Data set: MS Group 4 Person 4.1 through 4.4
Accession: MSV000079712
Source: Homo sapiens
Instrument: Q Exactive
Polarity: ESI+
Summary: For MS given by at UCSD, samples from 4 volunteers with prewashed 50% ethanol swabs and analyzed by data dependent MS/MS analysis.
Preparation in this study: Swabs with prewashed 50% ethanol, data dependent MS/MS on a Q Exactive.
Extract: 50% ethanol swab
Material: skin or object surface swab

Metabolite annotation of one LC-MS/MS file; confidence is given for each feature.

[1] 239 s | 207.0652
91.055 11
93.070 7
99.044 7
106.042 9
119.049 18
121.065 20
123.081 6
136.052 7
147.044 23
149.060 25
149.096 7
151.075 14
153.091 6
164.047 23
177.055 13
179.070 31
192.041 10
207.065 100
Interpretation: The ion is C11H11O4+.
Fragment ions: 91.055 C7H7+; 93.070 C7H9+; 99.044 C5H7O2+; 106.042 C7H6O+•; 119.049 C8H7O+ (C3H4O3 lost); 121.065 C8H9O+ (C3H2O3 lost); 123.081 C8H11O+ (C3O3 lost); 136.052 C8H8O2+•; 147.044 C9H7O2+ (C2H4O2 lost); 149.060 C9H9O2+ (C2H2O2 lost); 151.075 C9H11O2+ (C2O2 lost); 164.047 C9H8O3+•; 177.055 C10H9O3+ (CH2O lost); 179.070 C10H11O3+ (CO lost); 192.041 C10H8O4+•; 207.065 precursor

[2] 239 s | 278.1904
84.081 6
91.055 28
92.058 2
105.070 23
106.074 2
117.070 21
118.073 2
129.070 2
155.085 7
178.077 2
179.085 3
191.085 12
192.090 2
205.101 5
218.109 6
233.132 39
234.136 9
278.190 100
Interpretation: Level 2: Amitriptyline | C20H23N | [M+H]+ | CN(C)CCC=C1c2ccccc2CCc2ccccc21. Belongs to Benzenoids / Dibenzocycloheptenes.
Fragment ions: 84.081 C5H10N+; 91.055 C7H7+ benzyl/tropylium; 105.070 C8H9+; 117.070 C9H9+; 129.070 C10H9+; 155.085 C12H11+; 179.085 C14H11+ (C6H13N lost); 191.085 C15H11+ (C5H13N lost); 205.101 C16H13+ (C4H11N lost); 218.109 C17H14+•; 233.132 C18H17+ (C2H7N lost); 278.190 precursor

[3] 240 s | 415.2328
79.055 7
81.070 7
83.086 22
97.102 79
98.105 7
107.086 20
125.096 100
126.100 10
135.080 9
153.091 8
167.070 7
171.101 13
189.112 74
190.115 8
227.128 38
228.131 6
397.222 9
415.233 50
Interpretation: The ion is C21H35O8+.
Fragment ions: 79.055 C6H7+; 81.070 C6H9+; 83.086 C6H11+; 97.102 C7H13+; 107.086 C8H11+; 125.096 C8H13O+; 135.080 C9H11O+; 153.091 C9H13O2+; 167.070 C9H11O3+; 171.101 C9H15O3+; 189.112 C9H17O4+; 227.128 C12H19O4+; 397.222 C21H33O7+ (H2O lost); 415.233 precursor

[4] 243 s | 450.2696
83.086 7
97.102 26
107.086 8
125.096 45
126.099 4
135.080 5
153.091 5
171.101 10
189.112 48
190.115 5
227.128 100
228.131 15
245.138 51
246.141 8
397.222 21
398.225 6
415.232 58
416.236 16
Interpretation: Ion formula probably C21H40NO9+.
Fragment ions: 83.086 C6H11+; 97.102 C7H13+; 107.086 C8H11+; 125.096 C8H13O+; 135.080 C9H11O+; 153.091 C9H13O2+; 171.101 C9H15O3+; 189.112 C9H17O4+; 227.128 C12H19O4+; 245.138 C12H21O5+; 397.222 C21H33O7+ (2 H2O + NH3 lost); 415.232 C21H35O8+ (H2O + NH3 lost)

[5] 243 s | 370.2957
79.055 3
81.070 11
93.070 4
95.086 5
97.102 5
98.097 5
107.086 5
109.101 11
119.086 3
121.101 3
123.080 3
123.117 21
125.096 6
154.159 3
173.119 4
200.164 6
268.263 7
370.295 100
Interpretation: Ion formula probably C21H40NO4+.
Fragment ions: 79.055 C6H7+; 81.070 C6H9+; 93.070 C7H9+; 95.086 C7H11+; 97.102 C7H13+; 98.097 C6H12N+; 107.086 C8H11+; 109.101 C8H13+; 119.086 C9H11+; 121.101 C9H13+; 123.080 C8H11O+; 123.117 C9H15+; 125.096 C8H13O+; 154.159 C10H20N+; 173.119 C12H15N+•; 200.164 C11H22NO2+; 268.263 C17H34NO+; 370.295 precursor

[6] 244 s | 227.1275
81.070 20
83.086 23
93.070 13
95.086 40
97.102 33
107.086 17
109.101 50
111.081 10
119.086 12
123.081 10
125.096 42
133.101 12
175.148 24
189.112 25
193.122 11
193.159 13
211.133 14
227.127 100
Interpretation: The ion is C12H19O4+. Possibly formed in the source.
Fragment ions: 81.070 C6H9+; 83.086 C6H11+; 93.070 C7H9+; 95.086 C7H11+; 97.102 C7H13+; 107.086 C8H11+; 109.101 C8H13+; 111.081 C7H11O+; 119.086 C9H11+; 123.081 C8H11O+; 125.096 C8H13O+; 133.101 C10H13+ (C2H6O4 lost); 189.112 C9H17O4+ (C3H2 lost); 227.127 precursor

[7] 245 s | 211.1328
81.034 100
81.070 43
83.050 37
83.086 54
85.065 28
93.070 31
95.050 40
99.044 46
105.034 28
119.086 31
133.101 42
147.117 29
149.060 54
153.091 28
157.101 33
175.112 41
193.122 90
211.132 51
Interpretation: The ion is C12H19O3+.
Fragment ions: 81.034 C5H5O+; 81.070 C6H9+; 83.050 C5H7O+; 83.086 C6H11+; 85.065 C5H9O+; 93.070 C7H9+; 95.050 C6H7O+; 99.044 C5H7O2+; 105.034 C7H5O+; 119.086 C9H11+ (C3H8O3 lost); 133.101 C10H13+ (C2H6O3 lost); 147.117 C11H15+ (CH2O2 + H2O lost); 149.060 C9H9O2+ (C3H10O lost); 153.091 C9H13O2+ (C3H6O lost); 157.101 C12H13+ (3 H2O lost); 175.112 C12H15O+ (2 H2O lost); 193.122 C12H17O2+ (H2O lost); 211.132 precursor

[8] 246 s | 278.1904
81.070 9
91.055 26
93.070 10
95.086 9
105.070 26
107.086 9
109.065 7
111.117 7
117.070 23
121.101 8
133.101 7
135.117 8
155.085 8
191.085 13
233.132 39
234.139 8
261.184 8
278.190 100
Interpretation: The ion is C20H24N+. Likely class: Dibenzocycloheptenes.
Fragment ions: 81.070 C6H9+; 91.055 C7H7+; 93.070 C7H9+; 95.086 C7H11+; 105.070 C8H9+; 107.086 C8H11+; 111.117 C8H15+; 117.070 C9H9+; 121.101 C9H13+; 133.101 C10H13+; 135.117 C10H15+; 155.085 C12H11+; 191.085 C15H11+ (C5H13N lost); 233.132 C18H17+ (C2H7N lost); 278.190 precursor

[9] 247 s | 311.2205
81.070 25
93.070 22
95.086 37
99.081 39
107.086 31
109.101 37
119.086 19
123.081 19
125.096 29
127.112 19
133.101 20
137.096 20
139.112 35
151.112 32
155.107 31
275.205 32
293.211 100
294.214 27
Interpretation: Ion formula probably C18H31O4+. Possibly formed in the source.
Fragment ions: 81.070 C6H9+; 93.070 C7H9+; 95.086 C7H11+; 99.081 C6H11O+; 107.086 C8H11+; 109.101 C8H13+; 119.086 C9H11+; 123.081 C8H11O+; 125.096 C8H13O+; 127.112 C8H15O+; 133.101 C10H13+; 137.096 C9H13O+; 139.112 C9H15O+; 151.112 C10H15O+; 155.107 C9H15O2+; 293.211 C18H29O3+ (H2O lost)

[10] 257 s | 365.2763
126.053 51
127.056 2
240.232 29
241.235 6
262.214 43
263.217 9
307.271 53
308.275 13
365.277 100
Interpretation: [M+Na]+ of C19H38N2O3: Lauramidopropyl betaine, CCCCCCCCCCCC(=O)NCCC[N+](C)(C)CC(=O)[O-], or an isomer much like it.
Structure candidates for C19H38N2O3 [M+Na]+, most likely first: 0.93 Lauramidopropyl betaine, CCCCCCCCCCCC(=O)NCCC[N+](C)(C)CC(=O)[O-]; 0.07 none of these
Fragment ions: 126.053 C4H9NNaO2+; 240.232 C15H30NO+; 262.214 C15H29NNaO+; 307.271 C17H36N2NaO+ (C2H2O2 lost); 365.277 precursor

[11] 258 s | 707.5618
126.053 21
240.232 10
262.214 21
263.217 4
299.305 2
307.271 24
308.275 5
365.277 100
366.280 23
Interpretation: The ion is C38H76N4NaO6+.
Fragment ions: 126.053 C4H9NNaO2+; 240.232 C15H30NO+

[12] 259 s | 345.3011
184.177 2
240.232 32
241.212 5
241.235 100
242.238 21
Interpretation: No annotation.

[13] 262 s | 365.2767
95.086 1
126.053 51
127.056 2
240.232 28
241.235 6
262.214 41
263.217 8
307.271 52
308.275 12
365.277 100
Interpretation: [M+Na]+ of C19H38N2O3: Lauramidopropyl betaine, CCCCCCCCCCCC(=O)NCCC[N+](C)(C)CC(=O)[O-], or an isomer much like it.
Structure candidates for C19H38N2O3 [M+Na]+, most likely first: 0.93 Lauramidopropyl betaine, CCCCCCCCCCCC(=O)NCCC[N+](C)(C)CC(=O)[O-]; 0.07 none of these
Fragment ions: 126.053 C4H9NNaO2+; 240.232 C15H30NO+; 262.214 C15H29NNaO+; 307.271 C17H36N2NaO+ (C2H2O2 lost); 365.277 precursor

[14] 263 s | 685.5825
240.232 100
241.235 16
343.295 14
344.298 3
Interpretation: The ion is C38H77N4O6+.
Structure candidates for C19H38N2O3 [2M+H]+, most likely first: 0.30 Lauramidopropyl betaine, CCCCCCCCCCCC(=O)NCCC[N+](C)(C)CC(=O)[O-]; 0.70 none of these
Fragment ions: 240.232 C15H30NO+; 343.295 C19H39N2O3+

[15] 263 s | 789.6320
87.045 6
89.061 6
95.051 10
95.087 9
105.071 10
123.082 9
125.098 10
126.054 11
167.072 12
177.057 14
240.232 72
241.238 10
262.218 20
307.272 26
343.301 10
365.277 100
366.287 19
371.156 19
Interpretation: Not annotated.

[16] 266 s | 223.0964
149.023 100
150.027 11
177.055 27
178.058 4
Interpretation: Best structure, with high confidence: Diethyl phthalate, CCOC(=O)c1ccccc1C(=O)OCC (C12H14O4, [M+H]+). Likely class: Benzene and substituted derivatives.
Structure candidates for C12H14O4 [M+H]+, most likely first: 0.92 Diethyl phthalate, CCOC(=O)c1ccccc1C(=O)OCC; 0.08 none of these
Fragment ions: 149.023 C8H5O3+ (C4H10O lost); 177.055 C10H9O3+ (C2H6O lost)

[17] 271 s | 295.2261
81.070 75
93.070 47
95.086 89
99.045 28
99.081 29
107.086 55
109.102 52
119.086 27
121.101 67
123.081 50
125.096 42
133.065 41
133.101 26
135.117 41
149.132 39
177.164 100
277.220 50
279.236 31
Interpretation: Ion C18H31O3+, likely [M+H]+ of C18H30O3; structure open.
Fragment ions: 81.070 C6H9+; 93.070 C7H9+; 95.086 C7H11+; 99.045 C5H7O2+; 99.081 C6H11O+; 107.086 C8H11+; 109.102 C8H13+; 119.086 C9H11+; 121.101 C9H13+; 123.081 C8H11O+; 125.096 C8H13O+; 133.065 C9H9O+; 133.101 C10H13+; 135.117 C10H15+; 149.132 C11H17+; 177.164 C13H21+

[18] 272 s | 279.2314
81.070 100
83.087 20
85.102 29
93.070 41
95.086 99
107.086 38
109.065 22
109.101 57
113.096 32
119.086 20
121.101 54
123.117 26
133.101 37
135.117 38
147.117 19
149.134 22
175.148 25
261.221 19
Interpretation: Level 3: C18H30O2 | [M+H]+ | FA 18:3 or isomer.
Fragment ions: 81.070 C6H9+; 93.070 C7H9+; 95.086 C7H11+; 107.086 C8H11+; 109.065 C7H9O+; 109.101 C8H13+; 119.086 C9H11+; 121.101 C9H13+; 123.117 C9H15+; 133.101 C10H13+; 135.117 C10H15+; 147.117 C11H15+; 261.221 C18H29O+ (H2O lost)

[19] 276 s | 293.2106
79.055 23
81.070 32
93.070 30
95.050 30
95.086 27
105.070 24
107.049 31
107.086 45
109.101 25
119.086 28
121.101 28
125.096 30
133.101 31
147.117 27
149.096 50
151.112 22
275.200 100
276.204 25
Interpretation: The ion is C18H29O3+. Likely class: Fatty Acyls.
Fragment ions: 79.055 C6H7+; 81.070 C6H9+; 93.070 C7H9+; 95.050 C6H7O+; 95.086 C7H11+; 105.070 C8H9+; 107.049 C7H7O+; 107.086 C8H11+; 109.101 C8H13+; 119.086 C9H11+; 121.101 C9H13+; 125.096 C8H13O+; 133.101 C10H13+; 147.117 C11H15+; 149.096 C10H13O+; 151.112 C10H15O+; 275.200 C18H27O2+ (H2O lost)

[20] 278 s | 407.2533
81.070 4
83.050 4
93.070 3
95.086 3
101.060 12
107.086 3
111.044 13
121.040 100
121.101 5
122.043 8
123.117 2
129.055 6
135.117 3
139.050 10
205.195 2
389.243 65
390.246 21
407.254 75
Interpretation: C22H35N2O5+ fits the precursor and fragments; [M+H]+ of C22H34N2O5. Structure not assigned.
Fragment ions: 81.070 C6H9+; 101.060 C5H9O2+; 111.044 C6H7O2+; 121.040 C6H5N2O+; 121.101 C9H13+; 129.055 C6H9O3+; 139.050 C6H7N2O2+; 389.243 C22H33N2O4+ (H2O lost); 407.254 precursor

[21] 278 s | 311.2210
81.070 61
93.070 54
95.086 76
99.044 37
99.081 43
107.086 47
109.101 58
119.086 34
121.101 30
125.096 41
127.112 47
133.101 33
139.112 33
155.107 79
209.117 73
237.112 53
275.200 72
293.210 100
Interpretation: Unassigned.

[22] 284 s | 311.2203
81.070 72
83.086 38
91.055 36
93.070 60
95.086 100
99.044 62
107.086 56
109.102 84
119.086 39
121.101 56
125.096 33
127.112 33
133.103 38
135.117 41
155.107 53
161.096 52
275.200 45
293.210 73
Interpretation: The ion is C18H31O4+. Likely class: Fatty Acyls.
Fragment ions: 81.070 C6H9+; 83.086 C6H11+; 91.055 C7H7+; 93.070 C7H9+; 95.086 C7H11+; 99.044 C5H7O2+; 107.086 C8H11+; 109.102 C8H13+; 119.086 C9H11+; 121.101 C9H13+; 125.096 C8H13O+; 127.112 C8H15O+; 135.117 C10H15+; 155.107 C9H15O2+; 161.096 C11H13O+; 275.200 C18H27O2+ (2 H2O lost); 293.210 C18H29O3+ (H2O lost)

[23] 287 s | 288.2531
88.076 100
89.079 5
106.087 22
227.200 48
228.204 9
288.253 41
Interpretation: [M+H]+, C16H33NO3, CCCCCCCCCCCC(=O)N(CCO)CCO, Lauryl diethanolamide [level 2] The spectrum does not place double bonds or branches. Class: Lipids and lipid-like molecules / Fatty Acyls.
Fragment ions: 88.076 C4H10NO+; 106.087 C4H12NO2+; 227.200 C14H27O2+ (C2H7NO lost); 288.253 precursor

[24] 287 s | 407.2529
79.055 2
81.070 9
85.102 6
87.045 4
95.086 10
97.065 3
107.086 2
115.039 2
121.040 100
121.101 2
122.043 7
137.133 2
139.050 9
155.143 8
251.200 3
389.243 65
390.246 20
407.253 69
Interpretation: Best formula C22H34N2O5 as [M+H]+; not identified further.
Fragment ions: 81.070 C6H9+; 85.102 C6H13+; 95.086 C7H11+; 121.040 C6H5N2O+; 139.050 C6H7N2O2+; 155.143 C10H19O+; 389.243 C22H33N2O4+ (H2O lost); 407.253 precursor

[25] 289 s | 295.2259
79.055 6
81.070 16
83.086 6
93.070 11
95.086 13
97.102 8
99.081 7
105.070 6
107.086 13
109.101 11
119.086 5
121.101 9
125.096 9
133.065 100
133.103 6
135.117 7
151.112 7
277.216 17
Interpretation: Ion C18H31O3+, likely [M+H]+ of C18H30O3; structure open.
Fragment ions: 79.055 C6H7+; 81.070 C6H9+; 83.086 C6H11+; 93.070 C7H9+; 95.086 C7H11+; 97.102 C7H13+; 99.081 C6H11O+; 105.070 C8H9+; 107.086 C8H11+; 109.101 C8H13+; 119.086 C9H11+; 121.101 C9H13+; 125.096 C8H13O+; 133.065 C9H9O+; 135.117 C10H15+; 151.112 C10H15O+; 277.216 C18H29O2+ (H2O lost)

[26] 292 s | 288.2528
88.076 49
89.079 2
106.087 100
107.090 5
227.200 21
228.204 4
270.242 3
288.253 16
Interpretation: The ion is C16H34NO3+. Likely class: Fatty Acyls.
Fragment ions: 88.076 C4H10NO+; 106.087 C4H12NO2+; 227.200 C14H27O2+ (C2H7NO lost); 288.253 precursor

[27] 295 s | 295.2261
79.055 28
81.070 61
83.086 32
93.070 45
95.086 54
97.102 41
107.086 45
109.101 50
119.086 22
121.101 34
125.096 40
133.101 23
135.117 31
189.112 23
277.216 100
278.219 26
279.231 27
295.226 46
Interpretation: The ion is C18H31O3+.
Fragment ions: 79.055 C6H7+; 81.070 C6H9+; 83.086 C6H11+; 93.070 C7H9+; 95.086 C7H11+; 97.102 C7H13+; 107.086 C8H11+; 109.101 C8H13+; 119.086 C9H11+; 121.101 C9H13+; 125.096 C8H13O+; 133.101 C10H13+; 135.117 C10H15+; 277.216 C18H29O2+ (H2O lost); 295.226 precursor

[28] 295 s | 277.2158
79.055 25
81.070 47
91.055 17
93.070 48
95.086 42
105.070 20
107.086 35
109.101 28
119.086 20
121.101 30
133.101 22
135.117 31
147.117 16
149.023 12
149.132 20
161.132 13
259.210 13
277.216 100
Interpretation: The ion is C18H29O2+.
Fragment ions: 79.055 C6H7+; 81.070 C6H9+; 91.055 C7H7+; 93.070 C7H9+; 95.086 C7H11+; 105.070 C8H9+; 107.086 C8H11+; 109.101 C8H13+; 119.086 C9H11+; 121.101 C9H13+; 133.101 C10H13+; 135.117 C10H15+; 147.117 C11H15+; 149.132 C11H17+; 161.132 C12H17+; 277.216 precursor

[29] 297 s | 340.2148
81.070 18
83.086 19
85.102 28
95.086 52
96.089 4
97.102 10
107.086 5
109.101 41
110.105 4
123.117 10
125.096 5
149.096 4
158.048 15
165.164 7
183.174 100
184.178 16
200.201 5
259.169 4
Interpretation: Ion C15H34NO5S+, likely [M+NH4]+ of C15H30O5S; structure open. Another ion of the same compound would help confirm this.
Fragment ions: 81.070 C6H9+; 83.086 C6H11+; 85.102 C6H13+; 95.086 C7H11+; 97.102 C7H13+; 107.086 C8H11+; 109.101 C8H13+; 123.117 C9H15+; 125.096 C8H13O+; 149.096 C10H13O+; 165.164 C12H21+; 183.174 C12H23O+; 200.201 C12H26NO+
